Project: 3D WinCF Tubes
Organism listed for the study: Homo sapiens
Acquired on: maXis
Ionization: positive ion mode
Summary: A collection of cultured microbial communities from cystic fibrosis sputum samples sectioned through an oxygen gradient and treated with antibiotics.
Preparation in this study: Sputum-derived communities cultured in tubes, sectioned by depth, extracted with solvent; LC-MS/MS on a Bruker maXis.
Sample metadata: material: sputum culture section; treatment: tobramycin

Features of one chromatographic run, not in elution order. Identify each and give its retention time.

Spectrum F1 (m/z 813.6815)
low, below 15%	813.678 [C47H94N2O6P+ (precursor)] 756.552 726.126 630.556 [C37H77NO4P+] 628.591 577.154 519.325 518.324 506.070 505.525 499.251 454.268 437.208 406.110 340.252 317.137 303.218 185.082 124.994 120.085 86.096 [C5H12N+]
high, above 50% of base peak	184.073
Spectrum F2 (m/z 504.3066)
low, below 15%	463.263 381.295 [C21H42NaO4+] 342.306 296.913 292.229 290.949 195.048 184.074 164.010 160.131 146.975 145.996 85.071
mid, 15-50%	504.306 [C23H48NNaO7P+ (precursor)] 462.266 445.260 443.294 443.258 195.001 [C3H9NaO6P+] 120.962
high, above 50% of base peak	461.264 [C21H43NaO7P+] 341.304 [C21H41O3+]
Spectrum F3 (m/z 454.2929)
low, below 15%	333.165 313.317 311.259 [C19H35O3+] 283.283 282.277 [C18H36NO+] 280.257 240.241 239.238 [C16H31O+] 228.025 [C5H11NO7P+] 191.169 125.096 [C8H13O+] 125.060 [C7H9O2+] 113.139 103.096 101.058 97.994 97.099 95.083 85.100 [C6H13+]
mid, 15-50%	314.281 257.247 [C16H33O2+]
high, above 50% of base peak	313.274 [C19H37O3+]
Spectrum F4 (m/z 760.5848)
low, below 15%	702.373 700.862 698.118 617.521 597.225 525.076 454.827 452.891 452.248 382.928 365.266 [C22H37O4+] 341.309 322.212 [C15H33NO4P+] 277.213 [C18H29O2+] 264.078 186.077 176.067 163.108 163.082 157.081 110.073
high, above 50% of base peak	184.074
Spectrum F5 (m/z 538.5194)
low, below 15%	536.610 536.554 536.468 491.575 490.518 328.213 299.303 283.281 267.178 264.309 253.269 252.270 [C17H34N+] 248.236 [C17H30N+] 221.135 211.167 [C13H23O2+] 168.073 147.002 133.086 82.060
mid, 15-50%	282.276 [C18H36NO+] 265.271
high, above 50% of base peak	264.268 [C18H34N+]
Spectrum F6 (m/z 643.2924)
low, below 15%	629.453 567.253 566.284 512.185 511.193 483.263 453.131 [C23H28NaO4P2+] 375.169 343.818 336.176 335.174 291.108 280.110 272.209 264.265 205.119 [C11H18NaO2+] 193.051 167.110 133.082 109.095
mid, 15-50%	510.186
high, above 50% of base peak	643.291 [C33H50NaO7P2+ (precursor)]
Spectrum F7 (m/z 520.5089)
low, below 15%	517.587 505.958 335.196 283.270 266.276 264.310 253.268 253.244 240.271 236.242 194.086 193.162 190.017 107.083 97.099 96.075 95.084 [C7H11+] 82.058
mid, 15-50%	282.279 [C18H36NO+] 265.269 252.269 [C17H34N+]
high, above 50% of base peak	264.268 [C18H34N+]
Spectrum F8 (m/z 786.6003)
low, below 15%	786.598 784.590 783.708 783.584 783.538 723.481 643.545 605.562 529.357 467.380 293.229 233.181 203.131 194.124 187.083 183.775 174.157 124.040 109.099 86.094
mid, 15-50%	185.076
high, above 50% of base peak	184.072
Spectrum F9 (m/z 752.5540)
low, below 15%	750.619 750.565 749.503 748.406 736.490 726.557 697.474 611.545 520.409 [C28H59NO5P+] 390.319 377.251 362.277 317.236 273.187 184.104 145.938 117.091 [C6H13O2+]
mid, 15-50%	725.562 613.554 [C41H73O3+] 361.273 [C23H37O3+] 185.074
high, above 50% of base peak	184.071
Spectrum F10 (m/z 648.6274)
low, below 15%	612.394 607.117 562.468 560.499 454.678 400.421 312.203 266.302 264.310 216.940 203.128 190.159 [C13H20N+] 190.020 175.132 [C9H19O3+] 172.091 158.150 133.107
mid, 15-50%	646.628 282.278 [C18H36NO+] 265.274 252.267 [C17H34N+]
high, above 50% of base peak	264.268 [C18H34N+]
Spectrum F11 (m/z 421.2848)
low, below 15%	421.286 [C27H37N2O2+ (precursor)] 351.202 350.199 348.181 310.158 309.158 [C19H21N2O2+] 308.151 293.181 253.088 250.859 249.081 239.080 [C14H11N2O2+] 238.076 235.086 224.071 223.089 221.055 210.117 195.120 149.021
mid, 15-50%	252.084
high, above 50% of base peak	251.081 [C15H11N2O2+]
Spectrum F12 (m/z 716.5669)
low, below 15%	699.559 698.550 578.526 577.514 575.502 538.504 537.506 520.508 [C34H66NO2+] 507.497 506.494 [C33H64NO2+] 282.278 [C18H36NO+] 272.252 253.273 247.246 121.097
mid, 15-50%	536.505 [C34H66NO3+] 519.494 518.492 [C34H64NO2+] 265.272 252.268 [C17H34N+] 184.073
high, above 50% of base peak	264.268 [C18H34N+]
Spectrum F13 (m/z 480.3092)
low, below 15%	435.178 384.030 322.314 322.023 195.167 184.074 181.160 [C12H21O+] 153.125 [C10H17O+] 138.056 [C7H8NO2+] 135.057 126.104 125.092 123.115 [C9H15+] 110.046 109.099 95.085 [C7H11+] 83.081
mid, 15-50%	340.288 149.131 [C11H17+] 121.100 [C9H13+] 97.101 [C7H13+]
high, above 50% of base peak	339.287 [C21H39O3+]
Spectrum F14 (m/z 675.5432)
low, below 15%	672.501 618.998 578.668 566.109 521.279 509.819 467.320 [C22H48N2O6P+] 461.276 392.836 331.896 298.893 288.911 264.272 226.865 216.922 186.070 185.071 182.212 157.119 104.102 47.936
high, above 50% of base peak	184.072

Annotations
F1 (813.6815): [M+H]+ of SM 42:2;O2, C47H93N2O6P (rule-based lipid annotation). Sum composition; the individual chains are not resolved. It comes off at 406 s.
F2 (504.3066): Ion formula C23H48NNaO7P+; adduct and structure open. Class: Glycerophospholipids. Estimated probability 0.99. It comes off at 437 s.
F3 (454.2929): Fragments are those of a lysophosphatidylethanolamine. Mass fits LPE 16:0, C21H44NO7P, as [M+H]+. It comes off at 394 s.
F4 (760.5848): Lipid: PC 34:1 (C42H82NO8P, [M+H]+). It comes off at 341 s.
F5 (538.5194): Lipid: Cer 18:1;O2/16:0 (C34H67NO3, [M+H]+). Double-bond positions are not determined. It comes off at 746 s.
F6 (643.2924): C33H50NaO7P2+; most likely C33H50O7P2 as [M+Na]+. No structure assigned. Another ion of the same compound would help confirm this. It comes off at 582 s.
F7 (520.5089): [M+H-H2O]+ of Cer 18:1;O2/16:0, C34H67NO3 (rule-based lipid annotation). Double-bond positions are not determined. It comes off at 751 s.
F8 (786.6003): Ion formula C44H85NO8P+; adduct and structure open. Class: Glycerophospholipids. Estimated probability 0.99. It comes off at 673 s.
F9 (752.5540): Level 4: C43H79NO7P+. It comes off at 596 s.
F10 (648.6274): Level 3: Cer 18:1;O2/24:1 | C42H81NO3 | [M+H]+. Double-bond positions are not determined. It comes off at 757 s.
F11 (421.2848): C27H37N2O2+; most likely C27H36N2O2 as [M+H]+. No structure assigned. Class: Anthracenes. Estimated probability 0.95. It comes off at 615 s.
Structure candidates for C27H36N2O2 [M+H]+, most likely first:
- 1-(2-ethylhexylamino)-4-(pentylamino)anthracene-9,10-dione, CCCCCNc1ccc(NCC(CC)CCCC)c2c1C(=O)c1ccccc1C2=O 10%
- CCCCCCCCNc1ccc(NCCCCC)c2c1C(=O)c1ccccc1C2=O (in silico) 9%
- CCCCC(CC)CNc1ccc(NCCC(C)C)c2c1C(=O)c1ccccc1C2=O 9%
- not listed 72%
F12 (716.5669): [M+H]+ of C40H77NO9. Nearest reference: HexCer 34:1;O3; the fit is partial. Class: hexosylceramide. It comes off at 637 s.
F13 (480.3092): Ion formula C23H47NO7P+; adduct and structure open. Class: Glycerophospholipids. It comes off at 405 s.
F14 (675.5432): Fragments are those of a sphingomyelin. Mass fits SM 32:1;O2, C37H75N2O6P, as [M+H]+. It comes off at 798 s.
